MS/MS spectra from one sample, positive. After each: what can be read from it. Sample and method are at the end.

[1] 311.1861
ms2 = {125.0939: 2, 181.1221: 3, 209.1180: (46, "C12H17O3+"), 237.1132: (100, "C13H17O4+ (C4H10O lost)"), 255.1224: (30, "C13H19O5+ (C4H8 lost)"), 257.1909: 4, 275.1983: 16, 293.1731: (34, "C17H25O4+ (H2O lost)"), 311.1866: (41, "C17H27O5+ (precursor)")}
Result: Likely formula C17H26O5 ([M+H]+, ion C17H27O5+). Confidence 0.81. Observed at 18.6 min.

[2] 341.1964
ms2 = {149.0589: (9, "C9H9O2+"), 163.1119: (5, "C11H15O+"), 267.1223: (100, "C14H19O5+ (C4H10O lost)"), 285.1341: (17, "C14H21O6+ (C4H8 lost)"), 323.1855: (26, "C18H27O5+ (H2O lost)"), 323.2564: 2, 341.2014: 8}
Result: Likely formula C18H28O6 ([M+H]+, ion C18H29O6+). Confidence 0.95. Observed at 18.9 min.
Possible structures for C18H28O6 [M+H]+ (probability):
  CC(C)(C)c1cc(CCC(=O)OCC(CO)(CO)CO)ccc1O (in silico), p=0.21
  none of these, p=0.79

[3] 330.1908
ms2 = {81.0707: (14, "C6H9+"), 115.0391: (10, "C5H7O3+"), 123.1167: (100, "C9H15+"), 138.1275: (40, "C9H16N+"), 198.1492: (19, "C11H20NO2+"), 255.1586: (18, "C14H23O4+ (C2H5NO2 lost)"), 270.1670: 17, 277.2155: 30, 295.2267: 17, 330.1927: (61, "C16H28NO6+ (precursor)")}
Result: Likely formula C16H27NO6 ([M+H]+, ion C16H28NO6+). Confidence 0.97. Observed at 19.0 min.

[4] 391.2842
ms2 = {145.1006: (6, "C11H13+"), 149.0202: 5, 255.1793: 5, 309.2561: (87, "C23H33+ (CH6O4 lost)"), 319.2401: (5, "C24H31+ (H8O4 lost)"), 327.2662: (6, "C23H35O+ (CH2O2 + H2O lost)"), 337.2503: 25, 355.2629: (100, "C24H35O2+ (2 H2O lost)"), 373.2696: 78, 376.2575: 17}
Result: 12-Ketolithocholic acid, C24H38O4, [M+H]+, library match (level 2). SMILES CC(CCC(=O)O)C1CCC2C3CCC4CC(O)CCC4(C)C3CC(=O)C12C. (Lipids and lipid-like molecules / Steroids and steroid derivatives). Observed at 19.0 min.

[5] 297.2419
ms2 = {99.0805: (4, "C6H11O+"), 113.0953: 4, 147.1158: 5, 163.1476: 4, 181.1567: 3, 243.2092: (8, "C18H27+ (3 H2O lost)"), 261.2206: (13, "C18H29O+ (2 H2O lost)"), 279.2318: (100, "C18H31O2+ (H2O lost)"), 281.0511: 9, 297.2420: (16, "C18H33O3+ (precursor)")}
Result: Composition C18H33O3+; not identified further. Confidence 1.00. Observed at 19.1 min.

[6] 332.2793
ms2 = {147.1167: (4, "C11H15+"), 161.1290: 4, 171.1013: (7, "C9H15O3+"), 185.1173: 8, 209.1584: 4, 243.2106: (6, "C18H27+ (H11NO4 lost)"), 261.2220: (14, "C18H29O+ (H9NO3 lost)"), 279.2308: (100, "C18H31O2+ (2 H2O + NH3 lost)"), 284.2920: 12, 297.2441: (26, "C18H33O3+ (H2O + NH3 lost)")}
Result: Likely formula C18H34O4 ([M+NH4]+, ion C18H38NO4+). Confidence 0.95. Observed at 19.3 min.

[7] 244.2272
ms2 = {62.0615: 10, 135.0852: 2, 157.0364: 2, 209.1492: 5, 226.1682: 1, 226.1915: 6, 226.2138: 2, 227.1602: 3, 227.2025: (21, "C14H27O2+ (NH3 lost)"), 244.2247: (100, "C14H30NO2+ (precursor)")}
Result: Fragments are those of a N-acylethanolamine. Mass fits NAE 12:0, C14H29NO2, as [M+H]+. Observed at 19.5 min.

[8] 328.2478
ms2 = {125.0964: (8, "C8H13O+"), 137.0941: 9, 223.1323: 9, 239.1806: (7, "C18H23+ (H11NO4 lost)"), 255.0165: 7, 275.2020: (70, "C18H27O2+ (2 H2O + NH3 lost)"), 282.0027: 6, 283.0077: 10, 293.2118: (100, "C18H29O3+ (H2O + NH3 lost)"), 311.2188: 13}
Result: Composition C18H34NO4+; not identified further. Confidence 0.99. Observed at 19.6 min.

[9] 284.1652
ms2 = {221.0943: 9, 239.0918: 14, 239.1084: (100, "C16H15O2+ (C2H7N lost)")}
Result: Composition C18H22NO2+; not identified further. Confidence 0.97. Observed at 20.1 min.

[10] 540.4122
ms2 = {57.0368: 17, 59.0504: (12, "C3H7O+"), 99.0815: (28, "C6H11O+"), 115.0771: 10, 117.0896: 11, 157.1214: (100, "C9H17O2+"), 215.1624: 35, 273.2097: (11, "C18H27NO+•"), 301.1372: 9, 523.3842: (47, "C27H55O9+ (NH3 lost)")}
Result: Likely formula C27H54O9 ([M+NH4]+, ion C27H58NO9+). Likely class: Organooxygen compounds. Confidence 0.97. Observed at 20.1 min.
Possible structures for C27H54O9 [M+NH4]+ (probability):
  C=CCOCC(C)OCC(C)OCC(C)OCC(C)OCC(C)OCC(C)OCC(C)OCC(C)O (in silico), p=0.14
  C=CCOC(C)COC(C)COC(C)COC(C)COC(C)COC(C)COC(C)COC(C)CO (in silico), p=0.09
  none of these, p=0.77

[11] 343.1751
ms2 = {55.0210: 15, 113.0588: (100, "C6H9O2+"), 123.1185: 4, 141.0913: (66, "C8H13O2+"), 280.2029: 8, 281.0507: 19, 297.1309: 9, 302.1944: 9, 325.2074: 4, 343.1710: 7}
Result: Composition C17H27O7+; not identified further. This ion alone may not settle the call. Confidence 0.96. Observed at 20.3 min.

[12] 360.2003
ms2 = {55.0193: 2, 55.0245: 3, 83.0554: 6, 113.0606: (100, "C6H9O2+"), 141.0922: (85, "C8H13O2+"), 185.0809: (22, "C9H13O4+"), 325.1489: 10, 343.1984: 5}
Result: Likely formula C17H26O7 ([M+NH4]+, ion C17H30NO7+). Confidence 0.96. Observed at 20.3 min.

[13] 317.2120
ms2 = {171.1119: 3, 225.1645: 2, 241.1919: 3, 243.2032: 5, 243.2233: 6, 253.1948: (100, "C19H25+ (CH2O2 + H2O lost)"), 271.2088: 60, 299.1887: 4, 299.2095: 16, 317.2111: (13, "C20H29O3+ (precursor)")}
Result: Composition C20H29O3+; not identified further. Confidence 0.95. Observed at 20.9 min.

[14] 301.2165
ms2 = {147.1149: 4, 173.1338: (4, "C13H17+"), 193.1179: 5, 199.1440: 4, 255.1669: 5, 255.2091: (31, "C19H27+ (CH2O2 lost)"), 283.1741: 5, 283.2025: 4, 285.0463: 7, 301.2149: (100, "C20H29O2+ (precursor)")}
Result: Composition C20H29O2+; not identified further. Confidence 0.99. Observed at 20.9 min.

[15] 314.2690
ms2 = {150.0266: 8, 151.1421: 8, 233.2263: (9, "C17H29+ (CH7NO3 lost)"), 243.2156: 11, 251.2353: 16, 254.8664: 9, 272.8751: 11, 279.2327: (79, "C18H31O2+ (H2O + NH3 lost)"), 296.2325: 19, 297.2444: (100, "C18H33O3+ (NH3 lost)")}
Result: Composition C18H36NO3+; not identified further. Confidence 1.00. Observed at 21.0 min.

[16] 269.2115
ms2 = {121.1065: 19, 135.1167: (23, "C10H15+"), 205.1956: (100, "C15H25+ (CH2O2 + H2O lost)"), 215.1830: 38, 223.0542: 17, 223.0700: 23, 233.1915: (37, "C16H25O+ (2 H2O lost)"), 251.1995: (66, "C16H27O2+ (H2O lost)"), 251.2261: 20, 269.2131: (32, "C16H29O3+ (precursor)")}
Result: Composition C16H29O3+; not identified further. Confidence 0.99. Observed at 21.2 min.

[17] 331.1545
ms2 = {99.0439: (100, "C5H7O2+"), 121.0651: (15, "C8H9O+"), 149.0563: 3, 149.0666: 3, 175.0758: 3, 193.0835: 18, 193.0931: 10, 231.1246: (5, "C11H19O5+"), 237.1097: 25, 313.1999: 39}
Result: Composition C19H23O5+; not identified further. This ion alone may not settle the call. Confidence 0.97. Observed at 21.5 min.

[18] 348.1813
ms2 = {99.0444: (91, "C5H7O2+"), 121.0645: (5, "C8H9O+"), 149.0589: (7, "C9H9O2+"), 175.0770: 7, 193.0854: (59, "C11H13O3+"), 237.1122: (98, "C13H17O4+"), 331.1544: (100, "C19H23O5+ (NH3 lost)"), 348.1864: 3}
Result: Likely formula C19H22O5 ([M+NH4]+, ion C19H26NO5+). Confidence 0.98. Observed at 21.5 min.
Possible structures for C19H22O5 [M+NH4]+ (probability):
  O=C(CCOCCOc1ccccc1)OCCOc1ccccc1 (in silico), p=0.19
  none of these, p=0.81

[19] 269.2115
ms2 = {85.0656: (18, "C5H9O+"), 133.1035: 11, 135.1190: 35, 209.1897: (100, "C14H25O+ (C2H4O2 lost)"), 223.0681: 35, 223.1680: (21, "C14H23O2+ (C2H6O lost)"), 237.1855: (37, "C15H25O2+ (CH4O lost)"), 251.1940: 29, 251.2069: 11, 269.2137: (60, "C16H29O3+ (precursor)")}
Result: Composition C16H29O3+; not identified further. Confidence 0.95. Observed at 21.8 min.

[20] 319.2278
ms2 = {151.1120: (4, "C10H15O+"), 193.1224: (6, "C12H17O2+"), 215.1835: 3, 245.1566: 4, 245.2346: 4, 255.2112: (48, "C19H27+ (CH2O2 + H2O lost)"), 263.1627: (6, "C16H23O3+ (C4H8 lost)"), 273.2210: (90, "C19H29O+ (CH2O2 lost)"), 301.2157: (54, "C20H29O2+ (H2O lost)"), 319.2279: (100, "C20H31O3+ (precursor)")}
Result: Composition C20H31O3+; not identified further. Likely class: Prenol lipids. Confidence 1.00. Observed at 21.8 min.

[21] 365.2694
ms2 = {193.1232: (4, "C12H17O2+"), 203.1044: 4, 221.1160: 3, 245.2315: 4, 255.2093: (15, "C19H27+"), 263.1641: 2, 273.2234: (61, "C19H29O+ (C3H8O3 lost)"), 301.2138: 38, 319.2278: (100, "C20H31O3+ (C2H6O lost)"), 365.2697: (4, "C22H37O4+ (precursor)")}
Result: Likely formula C22H36O4 ([M+H]+, ion C22H37O4+). Confidence 0.96. Observed at 21.8 min.

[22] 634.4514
ms2 = {89.0604: (25, "C4H9O2+"), 133.0863: (49, "C6H13O3+"), 177.1116: (31, "C8H17O4+"), 209.1162: (17, "C12H17O3+"), 247.2078: 37, 291.2332: (86, "C19H31O2+"), 335.2608: 28, 491.2903: 22, 617.4279: (100, "C33H61O10+ (NH3 lost)"), 634.4508: (70, "C33H64NO10+ (precursor)")}
Result: Composition C33H64NO10+; not identified further. Likely class: Phenol ethers. Confidence 1.00. Observed at 22.4 min.

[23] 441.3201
ms2 = {89.0610: 15, 121.0630: 15, 133.0867: 22, 165.0909: (31, "C10H13O2+"), 209.1130: 10, 247.2070: (19, "C17H27O+"), 271.1593: 7, 291.2281: 46, 315.1804: (100, "C16H27O6+"), 441.3219: (31, "C25H45O6+ (precursor)")}
Result: Likely formula C25H44O6 ([M+H]+, ion C25H45O6+). Likely class: Benzene and substituted derivatives. Confidence 0.93. Observed at 22.4 min.
Possible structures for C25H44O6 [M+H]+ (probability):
  CCCCCCC(C)(C)c1ccc(OCCOCCOCCOCCOCCO)cc1, p=0.23
  CCCCCCCCCc1ccc(OCCOCCOCCOCCOCCO)cc1, p=0.22
  none of these, p=0.55

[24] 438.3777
ms2 = {89.0614: 12, 133.0872: 24, 151.0945: 6, 177.1146: 10, 195.1243: (5, "C8H19O5+"), 239.1488: (100, "C10H23O6+"), 351.1289: 31, 369.1533: 9, 420.2710: 4, 421.3563: 19}
Result: Likely formula C23H48O6 ([M+NH4]+, ion C23H52NO6+). Likely class: Organooxygen compounds. Confidence 0.94. Observed at 22.8 min.
Possible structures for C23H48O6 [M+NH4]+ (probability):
  2-[2-[2-[2-(2-tridecoxyethoxy)ethoxy]ethoxy]ethoxy]ethanol, CCCCCCCCCCCCCOCCOCCOCCOCCOCCO, p=0.11
  CCCCCCCCCCCC(C)OCCOCCOCCOCCOCCO (in silico), p=0.09
  none of these, p=0.80

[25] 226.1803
ms2 = {107.0838: 6, 131.0876: 11, 147.1146: 7, 149.1301: 10, 163.1472: (11, "C12H19+ (CH5NO2 lost)"), 173.1326: (60, "C13H17+ (2 H2O + NH3 lost)"), 191.1434: (35, "C13H19O+ (H2O + NH3 lost)"), 208.1697: (29, "C13H22NO+ (H2O lost)"), 209.1535: (33, "C13H21O2+ (NH3 lost)"), 226.1798: (100, "C13H24NO2+ (precursor)")}
Result: Composition C13H24NO2+; not identified further. Confidence 1.00. Observed at 24.6 min.

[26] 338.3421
ms2 = {97.1017: (2, "C7H13+"), 135.1160: (2, "C10H15+"), 149.1294: 2, 163.1481: (1, "C12H19+"), 240.2340: (2, "C15H30NO+ (C7H14 lost)"), 254.2472: (2, "C16H32NO+ (C6H12 lost)"), 268.2607: 1, 303.3038: (13, "C22H39+ (H2O + NH3 lost)"), 321.3152: (23, "C22H41O+ (NH3 lost)"), 338.3396: (100, "C22H44NO+ (precursor)")}
Result: Composition C22H44NO+; not identified further. Likely class: Fatty Acyls. Confidence 1.00. Observed at 25.7 min.

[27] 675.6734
ms2 = {111.1170: 2, 135.1152: 3, 198.1856: 2, 226.2129: 2, 268.2575: 2, 303.3032: 18, 321.3138: (34, "C22H41O+"), 338.3398: (100, "C22H44NO+")}
Result: Composition C44H87N2O2+; not identified further. Confidence 0.98. Observed at 25.8 min.

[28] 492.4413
ms2 = {85.1008: (7, "C6H13+"), 107.0481: (40, "C7H7O+"), 149.0598: (100, "C9H9O2+"), 163.1138: 13, 167.0692: 47, 205.1129: 5, 205.1287: 11, 359.3380: 8, 419.3489: 33, 419.3652: 15}
Result: Composition C31H58NO3+; not identified further. This ion alone may not settle the call. Confidence 0.97. Observed at 28.4 min.

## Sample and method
Acquired on: TripleTOF 5600
Method: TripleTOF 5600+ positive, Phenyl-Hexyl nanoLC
Run type: pooled QC
Title: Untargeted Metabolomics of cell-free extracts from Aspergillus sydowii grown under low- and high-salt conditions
